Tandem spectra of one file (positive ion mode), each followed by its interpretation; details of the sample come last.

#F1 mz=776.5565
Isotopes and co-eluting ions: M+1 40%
{"masses": [387.2884, 390.2758, 95.0859, 81.0703, 93.0702, 292.2991, 91.0546, 119.0856, 121.1011, 79.0547], "heights": [100, 29, 7, 7, 6, 6, 5, 5, 4, 4], "ann": ["C25H39O3+", "C20H41NO4P+", "C7H11+", "C6H9+", "C7H9+", "C20H38N+", "C7H7+", "C9H11+", "C9H13+", "C6H7+"]}
Result: The ion is C45H79NO7P+. Class: Glycerophospholipids. Confidence 1.00. Elutes at 10.5 min. Energy setting: 25.

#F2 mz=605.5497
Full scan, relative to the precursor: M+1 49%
{"masses": [605.5490, 95.0858, 83.0859, 109.1013, 81.0703, 97.1014, 265.2519, 85.1015, 121.1012, 111.1169], "heights": [100, 16, 11, 11, 10, 10, 8, 7, 6, 5], "ann": ["C39H73O4+ (precursor)", "C7H11+", "C6H11+", "C8H13+", "C6H9+", "C7H13+", "C18H33O+", "C6H13+", "C9H13+", "C8H15+"]}
Result: The ion is C39H73O4+. Class: Glycerolipids. Confidence 1.00. Elutes at 10.5 min. Energy setting: 25.

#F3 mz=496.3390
{"masses": [184.0729, 104.1071, 496.3388, 478.3284, 86.0968, 313.2730, 258.1096], "heights": [100, 67, 42, 13, 4, 2, 2], "ann": ["C5H15NO4P+", "C5H14NO+", "C24H51NO7P+ (precursor)", "C24H49NO6P+ (loss of H2O)", "C5H12N+", "", ""]}
Result: Lipid: LPC 16:0 (C24H50NO7P, [M+H]+). Elutes at 10.5 min. Energy setting: 25.

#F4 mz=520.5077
{"masses": [264.2680, 502.4974, 520.5081, 280.2628, 282.2787, 252.2682, 97.1015, 121.1011, 83.0857, 135.1166], "heights": [100, 76, 69, 24, 15, 10, 5, 5, 4, 4], "ann": ["C18H34N+", "C34H64NO+ (loss of H2O)", "C34H66NO2+ (precursor)", "C18H34NO+", "C18H36NO+", "C17H34N+", "C7H13+", "C9H13+", "C6H11+", "C10H15+"]}
Result: Level 3: Cer 18:1;O2/16:0 | C34H67NO3 | [M+H-H2O]+. Elutes at 10.5 min. Energy setting: 25.

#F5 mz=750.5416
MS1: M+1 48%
{"masses": [387.2884, 361.2729, 390.2759, 364.2603, 81.0703, 203.1791, 95.0858, 119.0855, 91.0546, 93.0702], "heights": [100, 92, 46, 25, 19, 17, 16, 16, 14, 14], "ann": ["C25H39O3+", "C23H37O3+", "C20H41NO4P+", "C18H39NO4P+", "C6H9+", "C15H23+", "C7H11+", "C9H11+", "C7H7+", "C7H9+"]}
Result: The ion is C43H77NO7P+. Class: Glycerophospholipids. Confidence 1.00. Elutes at 10.5 min. Energy setting: 25.

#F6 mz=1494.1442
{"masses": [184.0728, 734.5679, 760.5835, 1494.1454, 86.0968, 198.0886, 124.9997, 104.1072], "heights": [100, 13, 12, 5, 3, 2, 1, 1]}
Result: Unassigned. Elutes at 10.5 min. Energy setting: 25.

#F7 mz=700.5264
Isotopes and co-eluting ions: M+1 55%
{"masses": [311.2574, 390.2761, 339.2889, 292.2993, 337.2727, 95.0859, 81.0704, 121.1013, 135.1167, 83.0860], "heights": [100, 24, 5, 5, 4, 4, 4, 3, 3, 3], "ann": ["C19H35O3+", "C20H41NO4P+", "C21H39O3+", "C20H38N+", "", "", "", "", "", ""]}
Result: Likely formula C39H74NO7P ([M+H]+, ion C39H75NO7P+). Class: Glycerophospholipids. Confidence 0.98. Elutes at 10.5 min. Energy setting: 25.

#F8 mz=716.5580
{"masses": [184.0729, 575.5024, 716.5580, 86.0968, 124.9997, 313.2733], "heights": [100, 6, 4, 3, 2, 1], "ann": ["C5H15NO4P+", "C37H67O4+ (loss of C3H12NO3P)", "C40H79NO7P+ (precursor)", "", "", ""]}
Result: Lipid: PC O-32:2 (C40H78NO7P, [M+H]+). Elutes at 10.5 min. Energy setting: 25.

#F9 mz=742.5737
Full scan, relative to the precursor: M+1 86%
{"masses": [184.0729, 601.5176, 742.5730, 86.0968, 339.2889, 124.9997, 313.2730], "heights": [100, 14, 4, 4, 3, 2, 2], "ann": ["C5H15NO4P+", "C39H69O4+ (loss of C3H12NO3P)", "C42H81NO7P+ (precursor)", "", "", "", ""]}
Result: [M+H]+ of PC O-34:3, C42H80NO7P (rule-based lipid annotation). Elutes at 10.5 min. Energy setting: 25.

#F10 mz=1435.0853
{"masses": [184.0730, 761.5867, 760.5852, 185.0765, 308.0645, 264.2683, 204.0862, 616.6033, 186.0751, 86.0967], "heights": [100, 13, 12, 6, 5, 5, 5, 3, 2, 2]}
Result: No annotation. Elutes at 10.5 min. Energy setting: 25.

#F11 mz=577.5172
{"masses": [577.5174, 95.0858, 109.1013, 81.0703, 83.0859, 97.1014, 85.1015, 265.2521, 239.2365, 123.1168], "heights": [100, 19, 13, 12, 12, 10, 8, 8, 7, 7], "ann": ["C37H69O4+ (precursor)", "C7H11+", "C8H13+", "C6H9+", "C6H11+", "C7H13+", "C6H13+", "C18H33O+", "C16H31O+", "C9H15+"]}
Result: The ion is C37H69O4+. Class: Glycerolipids. Confidence 1.00. Elutes at 10.5 min. Energy setting: 25.

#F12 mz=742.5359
{"masses": [184.0729, 601.5178, 86.0968, 339.2890, 124.9998, 313.2727], "heights": [100, 11, 4, 2, 2, 1], "ann": ["C5H15NO4P+", "C39H69O4+ (loss of C2H8NO4P)", "", "", "", ""]}
Result: The ion is C41H77NO8P+. Class: Glycerophospholipids. Confidence 1.00. Elutes at 10.5 min. Energy setting: 25.

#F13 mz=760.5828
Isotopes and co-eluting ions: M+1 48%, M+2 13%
{"masses": [184.0728, 760.5836, 86.0968, 124.9998], "heights": [100, 4, 4, 2], "ann": ["C5H15NO4P+", "C42H83NO8P+ (precursor)", "", ""]}
Result: Likely formula C42H82NO8P ([M+H]+, ion C42H83NO8P+). Class: Glycerophospholipids. Confidence 0.94. Elutes at 10.5 min. Energy setting: 25.

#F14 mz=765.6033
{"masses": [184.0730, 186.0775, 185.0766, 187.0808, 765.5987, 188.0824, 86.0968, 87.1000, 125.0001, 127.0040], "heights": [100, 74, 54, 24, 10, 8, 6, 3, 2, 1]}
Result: Unknown. Elutes at 10.5 min. Energy setting: 25.

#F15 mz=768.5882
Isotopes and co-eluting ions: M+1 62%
{"masses": [184.0729, 627.5333, 768.5891, 86.0968, 124.9999, 339.2874], "heights": [100, 6, 4, 4, 2, 1], "ann": ["C5H15NO4P+", "C41H71O4+ (loss of C3H12NO3P)", "C44H83NO7P+ (precursor)", "", "", ""]}
Result: Lipid: PC O-36:4 (C44H82NO7P, [M+H]+). Sum composition; the individual chains are not resolved. Elutes at 10.5 min. Energy setting: 25.

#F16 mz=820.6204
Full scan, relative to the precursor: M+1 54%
{"masses": [184.0729, 820.6189, 86.0968, 124.9998], "heights": [100, 4, 4, 2], "ann": ["C5H15NO4P+", "C48H87NO7P+ (precursor)", "", ""]}
Result: Likely formula C48H86NO7P ([M+H]+, ion C48H87NO7P+). Class: Glycerophospholipids. Confidence 0.91. Elutes at 10.5 min. Energy setting: 25.

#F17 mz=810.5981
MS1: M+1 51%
{"masses": [184.0729, 810.5988, 86.0968, 124.9998], "heights": [100, 4, 4, 2], "ann": ["C5H15NO4P+", "C46H85NO8P+ (precursor)", "", ""]}
Result: Likely formula C46H84NO8P ([M+H]+, ion C46H85NO8P+). Class: Glycerophospholipids. Confidence 1.00. Elutes at 10.5 min. Energy setting: 25.

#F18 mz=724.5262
{"masses": [361.2728, 364.2603, 146.9815, 203.1792, 266.2837, 600.5031, 119.0855, 81.0703, 95.0858, 133.1010], "heights": [100, 45, 16, 15, 13, 11, 11, 10, 9, 8], "ann": ["C23H37O3+", "C18H39NO4P+", "", "C15H23+", "C18H36N+", "", "C9H11+", "C6H9+", "C7H11+", "C10H13+"]}
Result: The ion is C41H75NO7P+. Class: Glycerophospholipids. Confidence 1.00. Elutes at 10.5 min. Energy setting: 25.

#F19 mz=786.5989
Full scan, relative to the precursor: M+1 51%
{"masses": [184.0729, 86.0968, 786.5992, 124.9998], "heights": [100, 4, 3, 2], "ann": ["C5H15NO4P+", "", "C44H85NO8P+ (precursor)", ""]}
Result: The ion is C44H85NO8P+. Class: Glycerophospholipids. Confidence 1.00. Elutes at 10.5 min. Energy setting: 25.

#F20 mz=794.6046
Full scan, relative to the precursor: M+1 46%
{"masses": [184.0729, 794.6060, 86.0968, 124.9998, 185.0766], "heights": [100, 4, 4, 2, 1], "ann": ["C5H15NO4P+", "C46H85NO7P+ (precursor)", "", "", ""]}
Result: Likely formula C46H84NO7P ([M+H]+, ion C46H85NO7P+). Class: Glycerophospholipids. Confidence 0.96. Elutes at 10.5 min. Energy setting: 25.

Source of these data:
Organism: Homo sapiens
Acquired on: ABI Sciex 6600 TripleTOF
Strain: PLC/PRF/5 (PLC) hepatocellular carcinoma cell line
Genotype: circLARP2 knockout
Material: Cultured cells
Run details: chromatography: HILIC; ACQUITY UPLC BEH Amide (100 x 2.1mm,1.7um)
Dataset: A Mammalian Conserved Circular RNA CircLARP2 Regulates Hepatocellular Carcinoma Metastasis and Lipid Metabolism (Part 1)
